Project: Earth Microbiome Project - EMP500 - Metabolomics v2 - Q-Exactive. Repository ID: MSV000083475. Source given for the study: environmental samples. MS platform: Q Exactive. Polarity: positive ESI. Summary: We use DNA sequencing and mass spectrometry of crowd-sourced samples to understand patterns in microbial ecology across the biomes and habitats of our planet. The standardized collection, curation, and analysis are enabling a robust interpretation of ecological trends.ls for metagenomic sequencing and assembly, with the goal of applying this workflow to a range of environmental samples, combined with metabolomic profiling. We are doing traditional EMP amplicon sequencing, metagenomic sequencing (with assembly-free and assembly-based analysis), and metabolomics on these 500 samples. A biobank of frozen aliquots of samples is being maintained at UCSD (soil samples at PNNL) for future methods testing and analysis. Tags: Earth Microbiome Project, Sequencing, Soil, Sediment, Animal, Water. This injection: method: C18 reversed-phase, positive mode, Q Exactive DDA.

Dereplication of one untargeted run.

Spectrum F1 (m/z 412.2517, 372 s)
126.022,1.000 <C2H8NO3S+>|287.237,0.485 <C20H31O+>|412.251,0.362 <precursor>|269.226,0.261 <C20H29+>|203.179,0.203 <C15H23+>|121.101,0.188 <C9H13+>|119.086,0.155 <C9H11+>|133.101,0.147 <C10H13+>|95.086,0.142 <C7H11+>|245.227,0.125 <C18H29+>|81.070,0.120 <C6H9+>|189.164,0.119 <C14H21+>|105.070,0.118 <C8H9+>|107.086,0.105 <C8H11+>|135.117,0.104 <C10H15+>|93.070,0.101 <C7H9+>|67.055,0.096 <C5H7+>|147.117,0.093 <C11H15+>|175.148,0.093 <C13H19+>|171.117,0.090 <C13H15+>|161.133,0.089 <C12H17+>|185.133,0.088 <C14H17+>|259.243,0.082 <C19H31+>|91.054,0.079 <C7H7+>|145.101,0.076 <C11H13+>|149.096,0.072 <C10H13O+>|109.101,0.070 <C8H13+>|131.086,0.070 <C10H11+>
Which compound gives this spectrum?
C22H37NO4S, seen as [M+H]+: FA 20:4 amide of taurine.

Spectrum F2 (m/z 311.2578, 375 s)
311.260,1.000 <precursor>|69.070,0.530 <C5H9+>|83.086,0.424 <C6H11+>|81.070,0.391 <C6H9+>|95.086,0.321 <C7H11+>|97.101,0.280 <C7H13+>|55.055,0.268 <C4H7+>|121.101,0.234 <C9H13+>|67.055,0.219 <C5H7+>|57.034,0.196 <C3H5O+>|57.070,0.192 <C4H9+>|135.117,0.176 <C10H15+>|107.085,0.164 <C8H11+>|109.101,0.164 <C8H13+>|93.070,0.162 <C7H9+>|71.086,0.141 <C5H11+>|123.117,0.139 <C9H15+>|237.222,0.111 <C16H29O+ (C3H6O2 lost)>|79.054,0.108 <C6H7+>|141.128,0.090 <C9H17O+>|97.065,0.087 <C6H9O+>|181.102,0.081|149.133,0.067 <C11H17+>|137.133,0.066 <C10H17+>|99.080,0.066 <C6H11O+>|293.228,0.065|111.117,0.062 <C8H15+>|111.081,0.061 <C7H11O+>
Best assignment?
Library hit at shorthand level: MG 16:1 | C19H36O4 | [M+H-H2O]+.

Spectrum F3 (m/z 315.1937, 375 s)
315.194,1.000 <precursor>|57.034,0.229 <C3H5O+>|117.055,0.203 <C5H9O3+>|81.070,0.063 <C6H9+>|131.086,0.062 <C10H11+>|95.086,0.055 <C7H11+>|117.069,0.051 <C9H9+>|57.070,0.049 <C4H9+>|79.054,0.048 <C6H7+>|105.070,0.047 <C8H9+>|129.070,0.045 <C10H9+>|67.055,0.044 <C5H7+>|157.101,0.044 <C12H13+>|143.085,0.043 <C11H11+>|93.070,0.041 <C7H9+>|71.086,0.039 <C5H11+>|297.185,0.038|91.054,0.036 <C7H7+>|61.029,0.035 <C2H5O2+>|69.070,0.034 <C5H9+>|119.085,0.034 <C9H11+>|109.065,0.033 <C7H9O+>|185.133,0.031 <C14H17+>|181.101,0.027|171.117,0.026 <C13H15+>|145.101,0.026 <C11H13+>|95.049,0.025 <C6H7O+>|199.112,0.025
What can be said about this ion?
The ion is C18H28NaO3+. Another ion of the same compound would help confirm this. Estimated probability 0.97.

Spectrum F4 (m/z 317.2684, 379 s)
81.070,1.000 <C6H9+>|95.086,0.968 <C7H11+>|57.070,0.701 <C4H9+>|69.070,0.615 <C5H9+>|71.086,0.586 <C5H11+>|299.257,0.519 <C18H35O3+ (H2O lost)>|109.101,0.517 <C8H13+>|97.101,0.422 <C7H13+>|83.086,0.418 <C6H11+>|109.065,0.369|85.101,0.365 <C6H13+>|67.055,0.352 <C5H7+>|213.241,0.267|55.055,0.262 <C4H7+>|299.203,0.262|123.117,0.245 <C9H15+>|131.086,0.240|119.086,0.209 <C9H11+>|105.070,0.204 <C8H9+>|111.117,0.184 <C8H15+>|79.054,0.179 <C6H7+>|93.070,0.174 <C7H9+>|57.034,0.171 <C3H5O+>|91.054,0.170|133.101,0.170|117.070,0.146|245.153,0.146|137.133,0.145 <C10H17+>
Annotation?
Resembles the [M+H]+ spectrum of MG 18:0 (m/z 359.3156); the precursor differs by -C3H6. Formula C18H36O4, [M+H]+. Treat the relationship as a lead only.

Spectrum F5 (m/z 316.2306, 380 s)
316.231,1.000 <precursor>|212.237,0.601 <C14H30N+>|81.070,0.346 <C6H9+>|95.086,0.326 <C7H11+>|69.070,0.291 <C5H9+>|270.225,0.259 <C16H32NS+ (CH2O2 lost)>|83.086,0.254 <C6H11+>|87.026,0.251 <C4H7S+>|97.101,0.207 <C7H13+>|299.204,0.200 <C17H31O2S+ (NH3 lost)>|298.274,0.182|238.253,0.172 <C16H32N+ (CH2O2S lost)>|67.055,0.162 <C5H7+>|76.022,0.160 <C2H6NS+>|109.101,0.155 <C8H13+>|55.055,0.152 <C4H7+>|60.045,0.149 <C2H6NO+>|101.042,0.126 <C5H9S+>|57.070,0.112 <C4H9+>|123.117,0.097 <C9H15+>|256.264,0.085 <C16H34NO+ (COS lost)>|86.990,0.074 <C3H3OS+>|58.995,0.073 <C2H3S+>|71.086,0.070 <C5H11+>|111.117,0.067 <C8H15+>|106.086,0.064 <C4H12NO2+>|93.070,0.063 <C7H9+>|227.183,0.061 <C14H27S+ (C3H7NO2 lost)>
Best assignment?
Likely formula C17H33NO2S ([M+H]+, ion C17H34NO2S+). Likely class: Carboxylic acids and derivatives. Estimated probability 0.95.
Chance of each structure for C17H33NO2S [M+H]+: 2-tridecyl-1,3-thiazolidine-4-carboxylic acid, CCCCCCCCCCCCCC1NC(C(=O)O)CS1, p=0.42; none of these, p=0.58

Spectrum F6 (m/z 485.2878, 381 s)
313.274,1.000 <C19H37O3+>|155.010,0.143 <C3H8O5P+>|57.070,0.138|71.086,0.109|95.086,0.083|85.101,0.079|98.984,0.058|449.266,0.048 <C22H42O7P+ (2 H2O lost)>|109.101,0.048 <C8H13+>|81.070,0.043|83.086,0.038
Which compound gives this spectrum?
[M+H]+ of C22H45O9P. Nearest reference: LPG 16:0; the fit is partial. Branching and the place of the chain on the backbone are not determined.

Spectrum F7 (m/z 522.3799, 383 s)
522.379,1.000 <precursor>|184.073,0.931|104.107,0.625|86.097,0.175|236.149,0.156 <C10H22NO5+>|58.066,0.123 <C3H8N+>|144.102,0.095 <C7H14NO2+>|100.112,0.077 <C6H14N+>|60.081,0.076|81.070,0.062 <C6H9+>|138.055,0.056 <C7H8NO2+>|95.086,0.056 <C7H11+>|67.055,0.052 <C5H7+>|126.055,0.050 <C6H8NO2+>|125.000,0.046|257.267,0.045|79.054,0.040 <C6H7+>|256.264,0.040 <C16H34NO+>|204.087,0.040 <C8H14NO5+>|504.345,0.038|91.054,0.037|157.061,0.037|93.070,0.036|476.244,0.035|105.070,0.035|433.203,0.035|197.984,0.035
What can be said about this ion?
LDGTS 20:4, C30H51NO6, [M+H]+; lyso-DGTS or lyso-DGTA betaine lipid by its class-specific fragments. The chain is known only by its carbons and double bonds.

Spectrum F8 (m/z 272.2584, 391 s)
62.060,1.000 <C2H8NO+>|255.232,0.144|272.258,0.118 <precursor>|57.070,0.090 <C4H9+>|71.086,0.073 <C5H11+>|95.086,0.055 <C7H11+>|254.247,0.046 <C16H32NO+ (H2O lost)>|85.101,0.044 <C6H13+>
Which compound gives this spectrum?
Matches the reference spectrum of Myristoyl Ethanolamide. Formula C16H33NO2, ion [M+H]+, structure C(CCCCCCCCCCC)CC(=O)NCCO. In shorthand, NAE 14:0. Chain, branch and double-bond positions are not determined. Belongs to Organonitrogen compounds.

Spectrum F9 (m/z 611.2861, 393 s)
611.286,1.000 <precursor>|567.297,0.273 <C34H39N4O4+ (CO2 lost)>|465.229,0.205 <C29H29N4O2+>|538.257,0.179|421.239,0.157|451.214,0.082 <C28H27N4O2+>|494.266,0.080|479.245,0.069 <C30H31N4O2+>|537.252,0.062 <C34H35NO5+•>|565.281,0.050 <C34H37N4O4+ (CH2O2 lost)>|523.234,0.045 <C31H31N4O4+ (C4H8O2 lost)>|407.222,0.037|466.235,0.027|422.244,0.027|551.268,0.019|568.296,0.018|150.106,0.014|201.973,0.013|60.937,0.011
Best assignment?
Likely formula C35H38N4O6 ([M+H]+, ion C35H39N4O6+). Likely class: Tetrapyrroles and derivatives. Estimated probability 0.97.
Chance of each structure for C35H38N4O6 [M+H]+: CCC1=C(C)C2=NC1=CC1=NC(=C(CC(=O)OC)C3=NC(=CC4=NC(=C2)C(CC)=C4C)C(C)C3CCC(=O)O)C(C(=O)O)=C1C (in silico), p=0.06; CCC1c2cc3[nH]c4c(c3C)C(=O)C(C(=O)O)c4c3nc(cc4[nH]c(cc(n2)C1C)c(C(C)=O)c4C)C(C)C3CCC(=O)OC, p=0.06; none of these, p=0.88

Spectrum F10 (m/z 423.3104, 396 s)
423.310,1.000 <precursor>|331.263,0.646 <C22H35O2+ (C3H8O3 lost)>|179.143,0.418 <C12H19O+>|123.080,0.215 <C8H11O+>|303.268,0.102 <C21H35O+>|275.200,0.081 <C18H27O2+>|81.070,0.074 <C6H9+>|95.086,0.069 <C7H11+>|119.086,0.060 <C9H11+>|109.065,0.051 <C7H9O+>|69.070,0.050 <C5H9+>|107.086,0.049 <C8H11+>|177.127,0.047 <C12H17O+>|93.070,0.047 <C7H9+>|121.101,0.046 <C9H13+>|367.248,0.040 <C21H35O5+ (C4H8 lost)>|145.101,0.038 <C11H13+>|263.201,0.036 <C17H27O2+>|147.117,0.036 <C11H15+>|105.070,0.035 <C8H9+>|67.055,0.035 <C5H7+>|135.080,0.035 <C9H11O+>|133.101,0.034 <C10H13+>|109.101,0.031 <C8H13+>|159.117,0.031 <C12H15+>|149.133,0.028 <C11H17+>|161.132,0.026 <C12H17+>|97.065,0.025
What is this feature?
The ion is C25H43O5+. Estimated probability 0.97.

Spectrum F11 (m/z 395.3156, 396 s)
165.127,1.000 <C11H17O+>|395.316,0.494 <precursor>|303.268,0.307 <C21H35O+ (C3H8O3 lost)>|155.010,0.272|321.279,0.252 <C21H37O2+ (C3H6O2 lost)>|81.070,0.156 <C6H9+>|95.085,0.151 <C7H11+>|71.086,0.151 <C5H11+>|163.112,0.132 <C11H15O+>|183.042,0.132|191.143,0.116 <C13H19O+>|57.034,0.112 <C3H5O+>|98.984,0.108|69.070,0.101 <C5H9+>|177.127,0.094 <C12H17O+>|99.080,0.086 <C6H11O+>|83.086,0.086 <C6H11+>|109.101,0.085 <C8H13+>|109.065,0.081 <C7H9O+>|93.070,0.077 <C7H9+>|107.086,0.069 <C8H11+>|75.044,0.066 <C3H7O2+>|121.065,0.061 <C8H9O+>|97.101,0.059 <C7H13+>|57.070,0.056 <C4H9+>|67.055,0.056 <C5H7+>|95.049,0.053 <C6H7O+>|121.101,0.047 <C9H13+>
Identity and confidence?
The ion is C24H43O4+. Estimated probability 0.92.

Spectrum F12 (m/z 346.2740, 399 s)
62.060,1.000 <C2H8NO+>|346.274,0.294 <precursor>|285.221,0.129 <C20H29O+ (C2H7NO lost)>|81.070,0.121 <C6H9+>|93.070,0.106 <C7H9+>|67.055,0.103 <C5H7+>|145.101,0.101 <C11H13+>|131.086,0.097 <C10H11+>|95.086,0.096 <C7H11+>|133.101,0.094 <C10H13+>|119.086,0.091 <C9H11+>|201.164,0.091 <C15H21+>|79.054,0.087 <C6H7+>|105.070,0.083 <C8H9+>|159.117,0.082 <C12H15+>|267.211,0.082 <C20H27+ (C2H9NO2 lost)>|91.054,0.079 <C7H7+>|243.211,0.067 <C18H27+>|121.101,0.066 <C9H13+>|173.133,0.065 <C13H17+>|107.086,0.064 <C8H11+>|135.117,0.059 <C10H15+>|147.117,0.057 <C11H15+>|117.070,0.056 <C9H9+>|161.133,0.054 <C12H17+>|187.148,0.053 <C14H19+>|109.101,0.050 <C8H13+>|175.148,0.044 <C13H19+>
Annotation?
[M+H]+ of NAE 20:5, C22H35NO2 (rule-based lipid annotation). Double-bond position and branching are not determined.

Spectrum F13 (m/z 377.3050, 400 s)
359.294,1.000 <C24H39O2+ (H2O lost)>|331.299,0.418 <C23H39O+ (CH2O2 lost)>|95.086,0.079 <C7H11+>|119.085,0.077 <C9H11+>|191.143,0.076 <C13H19O+>|175.148,0.075 <C13H19+>|161.132,0.065 <C12H17+>|121.101,0.062 <C9H13+>|81.070,0.061 <C6H9+>|133.101,0.058 <C10H13+>|179.143,0.058 <C12H19O+>|107.086,0.055 <C8H11+>|165.127,0.044|69.070,0.043 <C5H9+>|109.101,0.042 <C8H13+>|163.148,0.039 <C12H19+>|123.080,0.038 <C8H11O+>|83.086,0.037 <C6H11+>|377.306,0.034 <precursor>|135.116,0.033 <C10H15+>|359.201,0.032|147.117,0.031 <C11H15+>|149.132,0.031 <C11H17+>
What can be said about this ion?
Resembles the [M+H-2H2O]+ spectrum of FA 18:2;O3 (m/z 293.2111); the precursor differs by +C6H12. That gives C24H41O3+. Most simply C6H12 more (longer chain), position undetermined. The link is tentative.

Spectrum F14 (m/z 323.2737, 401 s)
323.274,1.000 <precursor>|213.164,0.186 <C16H21+>|81.070,0.128 <C6H9+>|95.085,0.122 <C7H11+>|109.101,0.105 <C8H13+>|187.148,0.097 <C14H19+>|107.086,0.089 <C8H11+>|135.117,0.088 <C10H15+>|227.179,0.086 <C17H23+ (C7H12 lost)>|199.148,0.082 <C15H19+>|105.070,0.074 <C8H9+>|159.117,0.069 <C12H15+>|133.101,0.068 <C10H13+>|145.101,0.065 <C11H13+>|161.132,0.063 <C12H17+>|147.117,0.063 <C11H15+>|123.117,0.059 <C9H15+>|121.101,0.057 <C9H13+>|62.060,0.054|201.164,0.051 <C15H21+>|229.195,0.051 <C17H25+ (C7H10 lost)>|119.085,0.051 <C9H11+>|173.132,0.050 <C13H17+>|175.148,0.047 <C13H19+>|93.070,0.046 <C7H9+>|149.132,0.045 <C11H17+>|253.195,0.043 <C19H25+ (C5H10 lost)>|131.085,0.040 <C10H11+>
Best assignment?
The ion is C24H35+. Estimated probability 0.94.

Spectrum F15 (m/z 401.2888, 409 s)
57.070,1.000 <C4H9+>|95.086,0.823 <C7H11+>|71.086,0.800 <C5H11+>|81.070,0.647 <C6H9+>|85.101,0.565 <C6H13+>|83.086,0.488 <C6H11+>|109.101,0.468 <C8H13+>|85.029,0.427 <C4H5O2+>|239.237,0.387 <C16H31O+>|127.039,0.302 <C6H7O3+>|97.101,0.293 <C7H13+>|69.070,0.277 <C5H9+>|67.055,0.251 <C5H7+>|123.117,0.217 <C9H15+>|81.034,0.215 <C5H5O+>|69.034,0.209 <C4H5O+>|97.028,0.188 <C5H5O2+>|55.055,0.134 <C4H7+>|383.330,0.125|137.133,0.107 <C10H17+>|109.029,0.102|99.044,0.086 <C5H7O2+>|111.117,0.083 <C8H15+>|383.283,0.080|221.227,0.079 <C16H29+>|145.050,0.061 <C6H9O4+>|100.076,0.047|171.116,0.046
What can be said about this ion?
Level 3: related to the [M+H]+ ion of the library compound, CCCCCCCCCCCCCCCC(=O)OCC(O)c1oc(O)c(O)c1O, with +H2 -O (-13.9793 Da). Likely C22H40O6, observed as [M+H]+. Most simply a carbonyl reduced to CH2, position undetermined. The link is tentative.

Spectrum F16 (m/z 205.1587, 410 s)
205.159,1.000 <precursor>|131.086,0.250 <C10H11+ (C4H10O lost)>|91.054,0.211 <C7H7+>|93.070,0.171 <C7H9+>|145.101,0.151 <C11H13+ (C3H8O lost)>|79.054,0.129 <C6H7+>|117.070,0.129 <C9H9+ (C5H12O lost)>|107.086,0.128 <C8H11+ (C6H10O lost)>|67.055,0.125 <C5H7+>|95.086,0.110 <C7H11+>|81.070,0.107 <C6H9+>|105.070,0.094 <C8H9+>|121.101,0.094 <C9H13+ (C5H8O lost)>|187.148,0.089 <C14H19+ (H2O lost)>|113.964,0.069|119.085,0.063 <C9H11+ (C5H10O lost)>|121.065,0.058 <C8H9O+ (C6H12 lost)>|109.101,0.039 <C8H13+ (C6H8O lost)>|83.086,0.038 <C6H11+>|107.049,0.037 <C7H7O+ (C7H14 lost)>|55.055,0.035 <C4H7+>|159.117,0.033 <C12H15+ (C2H6O lost)>|135.117,0.032 <C10H15+ (C4H6O lost)>|131.974,0.032|69.070,0.030 <C5H9+>|123.081,0.025 <C8H11O+ (C6H10 lost)>|97.101,0.024 <C7H13+>|69.034,0.023 <C4H5O+>
Best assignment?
The ion is C14H21O+. Estimated probability 1.00.

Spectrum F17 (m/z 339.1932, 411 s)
339.193,1.000 <precursor>|69.070,0.404 <C5H9+>|83.086,0.334 <C6H11+>|95.086,0.296 <C7H11+>|81.070,0.282 <C6H9+>|97.101,0.243 <C7H13+>|121.101,0.183 <C9H13+>|109.101,0.181 <C8H13+>|55.055,0.173 <C4H7+>|135.117,0.170 <C10H15+>|67.055,0.168 <C5H7+>|57.070,0.160 <C4H9+>|57.034,0.150 <C3H5O+>|265.253,0.105|93.070,0.102 <C7H9+>|107.085,0.092 <C8H11+>|71.086,0.091 <C5H11+>|115.087,0.089|111.117,0.081 <C8H15+>|247.241,0.068|149.133,0.065 <C11H17+>|123.117,0.063 <C9H15+>|97.065,0.061 <C6H9O+>|79.054,0.056 <C6H7+>|85.101,0.051 <C6H13+>|111.080,0.043 <C7H11O+>|165.164,0.027 <C12H21+>|163.148,0.027 <C12H19+>
Which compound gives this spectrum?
Likely formula C20H28O3 ([M+Na]+, ion C20H28NaO3+). Estimated probability 0.72.

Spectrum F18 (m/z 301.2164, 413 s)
123.080,1.000 <C8H11O+>|301.216,0.729 <precursor>|107.049,0.587 <C7H7O+>|177.127,0.339 <C12H17O+>|105.070,0.313 <C8H9+>|151.075,0.287 <C9H11O2+>|95.086,0.249 <C7H11+>|55.055,0.222 <C4H7+>|79.054,0.167 <C6H7+>|93.070,0.135 <C7H9+>|83.086,0.104 <C6H11+>|107.086,0.094 <C8H11+>|135.117,0.091 <C10H15+>|81.070,0.089 <C6H9+>|131.085,0.080 <C10H11+>|117.070,0.071 <C9H9+>|283.206,0.071 <C20H27O+ (H2O lost)>|119.086,0.066 <C9H11+>|67.055,0.064 <C5H7+>|133.065,0.064 <C9H9O+>|71.086,0.064 <C5H11+>|217.159,0.060 <C15H21O+ (C5H8O lost)>|91.054,0.053 <C7H7+>|129.070,0.051 <C10H9+>|199.148,0.051 <C15H19+>|157.101,0.048 <C12H13+>|143.086,0.047 <C11H11+>|145.101,0.043 <C11H13+>
Annotation?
The ion is C20H29O2+. Estimated probability 0.99.

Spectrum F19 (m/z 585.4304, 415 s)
221.153,1.000 <C14H21O2+>|133.101,0.518 <C10H13+>|165.091,0.451 <C10H13O2+>|149.096,0.377 <C10H13O+>|121.101,0.331 <C9H13+>|173.132,0.286 <C13H17+>|119.085,0.254 <C9H11+>|171.117,0.225 <C13H15+>|157.101,0.220 <C12H13+>|95.086,0.196 <C7H11+>|93.070,0.195 <C7H9+>|159.117,0.191 <C12H15+>|81.070,0.185 <C6H9+>|151.075,0.185 <C9H11O2+>|167.107,0.183 <C10H15O2+>|585.430,0.176 <precursor>|107.086,0.172 <C8H11+>|423.311,0.161|109.101,0.147 <C8H13+>|105.070,0.146 <C8H9+>|203.143,0.139 <C14H19O+>|207.138,0.136 <C13H19O2+>|359.274,0.133 <C27H35+>|131.086,0.132 <C10H11+>|567.422,0.129|123.081,0.128 <C8H11O+>|135.117,0.128 <C10H15+>|185.132,0.128 <C14H17+>
What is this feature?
Likely formula C40H56O3 ([M+H]+, ion C40H57O3+). Likely class: Prenol lipids. Estimated probability 0.81.
Chance of each structure for C40H56O3 [M+H]+: Antheraxanthin, CC(C=CC=C(C)C=CC1=C(C)CC(O)CC1(C)C)=CC=CC=C(C)C=CC=C(C)C=CC12OC1(C)CC(O)CC2(C)C, p=0.16; capsanthin, CC(C=CC=C(C)C=CC(=O)C1(C)CC(O)CC1(C)C)=CC=CC=C(C)C=CC=C(C)C=CC1=C(C)CC(O)CC1(C)C, p=0.08; none of these, p=0.76

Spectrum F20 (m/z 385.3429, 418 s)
367.333,1.000 <C22H43N2O2+ (H2O lost)>|104.107,0.916 <C5H14NO+>|385.344,0.372 <precursor>|130.050,0.236 <C5H8NO3+>|148.060,0.227|157.133,0.225 <C8H17N2O+>|95.086,0.219 <C7H11+>|81.070,0.185 <C6H9+>|69.070,0.167 <C5H9+>|114.091,0.165 <C6H12NO+>|86.097,0.161 <C5H12N+>|161.133,0.143 <C12H17+>|159.117,0.137 <C12H15+>|147.117,0.107 <C11H15+>|135.117,0.105 <C10H15+>|109.101,0.098 <C8H13+>|107.086,0.097 <C8H11+>|123.117,0.092 <C9H15+>|84.044,0.090 <C4H6NO+>|67.055,0.072 <C5H7+>|121.101,0.072 <C9H13+>|93.070,0.069 <C7H9+>|149.132,0.068 <C11H17+>|145.101,0.068 <C11H13+>|257.226,0.066 <C19H29+>|83.086,0.058 <C6H11+>|97.101,0.055 <C7H13+>|119.085,0.055 <C9H11+>
Identity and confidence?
Likely formula C22H44N2O3 ([M+H]+, ion C22H45N2O3+). Likely class: Carboxylic acids and derivatives. Estimated probability 0.82.
